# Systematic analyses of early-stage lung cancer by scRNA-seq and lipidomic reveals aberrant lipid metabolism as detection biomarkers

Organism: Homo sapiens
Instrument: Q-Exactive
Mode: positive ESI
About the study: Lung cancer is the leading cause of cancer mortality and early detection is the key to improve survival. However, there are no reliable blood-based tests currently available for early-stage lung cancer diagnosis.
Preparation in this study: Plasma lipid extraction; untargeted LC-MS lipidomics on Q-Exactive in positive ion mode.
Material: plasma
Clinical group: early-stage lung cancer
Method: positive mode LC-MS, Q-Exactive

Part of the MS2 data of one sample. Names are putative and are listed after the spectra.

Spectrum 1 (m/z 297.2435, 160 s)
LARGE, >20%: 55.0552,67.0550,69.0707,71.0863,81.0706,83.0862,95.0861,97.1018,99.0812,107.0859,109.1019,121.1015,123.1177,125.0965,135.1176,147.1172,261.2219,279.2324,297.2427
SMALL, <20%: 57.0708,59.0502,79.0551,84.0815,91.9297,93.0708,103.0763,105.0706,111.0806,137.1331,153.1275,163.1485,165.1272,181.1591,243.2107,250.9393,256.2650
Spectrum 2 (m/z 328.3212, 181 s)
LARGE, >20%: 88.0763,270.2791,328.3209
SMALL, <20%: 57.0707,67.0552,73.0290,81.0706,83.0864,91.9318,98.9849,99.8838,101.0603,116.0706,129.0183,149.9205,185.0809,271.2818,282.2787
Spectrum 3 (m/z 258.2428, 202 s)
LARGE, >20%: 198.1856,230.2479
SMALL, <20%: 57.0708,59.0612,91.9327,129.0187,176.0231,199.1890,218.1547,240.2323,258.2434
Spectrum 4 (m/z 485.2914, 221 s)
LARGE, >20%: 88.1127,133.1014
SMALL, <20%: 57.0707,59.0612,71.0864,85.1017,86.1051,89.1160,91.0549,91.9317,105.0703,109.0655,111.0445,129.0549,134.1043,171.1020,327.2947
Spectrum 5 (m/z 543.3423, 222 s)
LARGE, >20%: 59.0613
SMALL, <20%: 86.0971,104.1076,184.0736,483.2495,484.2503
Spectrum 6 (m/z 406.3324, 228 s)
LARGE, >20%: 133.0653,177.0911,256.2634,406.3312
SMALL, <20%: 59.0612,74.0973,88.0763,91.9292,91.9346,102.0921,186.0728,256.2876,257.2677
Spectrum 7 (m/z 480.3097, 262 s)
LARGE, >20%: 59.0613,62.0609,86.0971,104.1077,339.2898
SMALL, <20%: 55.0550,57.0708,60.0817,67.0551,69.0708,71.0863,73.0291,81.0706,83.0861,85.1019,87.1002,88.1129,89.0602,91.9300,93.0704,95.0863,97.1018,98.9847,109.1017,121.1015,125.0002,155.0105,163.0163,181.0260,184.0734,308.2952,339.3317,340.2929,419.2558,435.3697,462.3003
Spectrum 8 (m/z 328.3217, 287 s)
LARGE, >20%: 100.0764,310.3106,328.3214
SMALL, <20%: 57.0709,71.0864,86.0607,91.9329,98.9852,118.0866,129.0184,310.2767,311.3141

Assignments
1 (297.2435): Lipid FA 18:2;O (C18H32O3, [M+H]+), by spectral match. Only the carbons, unsaturation and extra oxygens of the chain are known. (fatty acid).
Assigned peaks: 55.0552 C4H7+ | 57.0708 C4H9+ | 67.0550 C5H7+ | 69.0707 C5H9+ | 71.0863 C5H11+ | 79.0551 C6H7+ | 81.0706 C6H9+ | 83.0862 C6H11+ | 93.0708 C7H9+ | 95.0861 C7H11+ | 97.1018 C7H13+ | 99.0812 C6H11O+ | 105.0706 C8H9+ | 107.0859 C8H11+ | 109.1019 C8H13+ | 111.0806 C7H11O+ | 121.1015 C9H13+ | 123.1177 C9H15+ | 125.0965 C8H13O+ | 135.1176 C10H15+ | 137.1331 C10H17+ | 147.1172 C11H15+ | 153.1275 C10H17O+ | 163.1485 C12H19+ | 165.1272 C11H17O+ | 181.1591 C12H21O+ | 243.2107 C18H27+ (3 H2O lost) | 261.2219 C18H29O+ (2 H2O lost) | 279.2324 C18H31O2+ (H2O lost) | 297.2427 C18H33O3+ (precursor)
2 (328.3212): Composition C20H42NO2+; not identified further.
Assigned peaks: 57.0707 C4H9+ | 88.0763 C4H10NO+ | 270.2791 C17H36NO+ (C3H6O lost) | 328.3209 C20H42NO2+ (precursor)
3 (258.2428): Ion C15H32NO2+, likely [M+H]+ of C15H31NO2; structure open.
Assigned peaks: 198.1856 C12H24NO+ (C3H8O lost) | 230.2479 C14H32NO+ (CO lost) | 240.2323 C15H30NO+ (H2O lost) | 258.2434 C15H32NO2+ (precursor)
4 (485.2914): Composition C29H41O6+; not identified further. This ion alone may not settle the call.
Assigned peaks: 57.0707 C4H9+ | 71.0864 C5H11+ | 91.0549 C7H7+ | 105.0703 C8H9+ | 129.0549 C6H9O3+ | 133.1014 C10H13+
5 (543.3423): Composition C31H47N2O6+; not identified further. This ion alone may not settle the call.
Assigned peaks: 59.0613 C2H7N2+ | 86.0971 C5H12N+ | 104.1076 C5H14NO+
6 (406.3324): Composition C25H44NO3+; not identified further. This ion alone may not settle the call.
Assigned peaks: 74.0973 C4H12N+ | 88.0763 C4H10NO+ | 102.0921 C5H12NO+ | 133.0653 C9H9O+ | 177.0911 C11H13O2+ | 256.2634 C16H34NO+ | 406.3312 C25H44NO3+ (precursor)
7 (480.3097): Composition C23H47NO7P+; not identified further. Class: Glycerophospholipids.
Assigned peaks: 62.0609 C2H8NO+ | 67.0551 C5H7+ | 69.0708 C5H9+ | 71.0863 C5H11+ | 73.0291 C3H5O2+ | 81.0706 C6H9+ | 83.0861 C6H11+ | 86.0971 C5H12N+ | 88.1129 C5H14N+ | 89.0602 C4H9O2+ | 95.0863 C7H11+ | 97.1018 C7H13+ | 104.1077 C5H14NO+ | 125.0002 C2H6O4P+ | 155.0105 C3H8O5P+ | 181.0260 C5H10O5P+ | 308.2952 C20H38NO+ | 339.2898 C21H39O3+ | 462.3003 C23H45NO6P+ (H2O lost)
8 (328.3217): Ion C20H42NO2+, likely [M+H]+ of C20H41NO2; structure open.
Assigned peaks: 57.0709 C4H9+ | 86.0607 C4H8NO+ | 100.0764 C5H10NO+ | 310.3106 C20H40NO+ (H2O lost) | 328.3214 C20H42NO2+ (precursor)
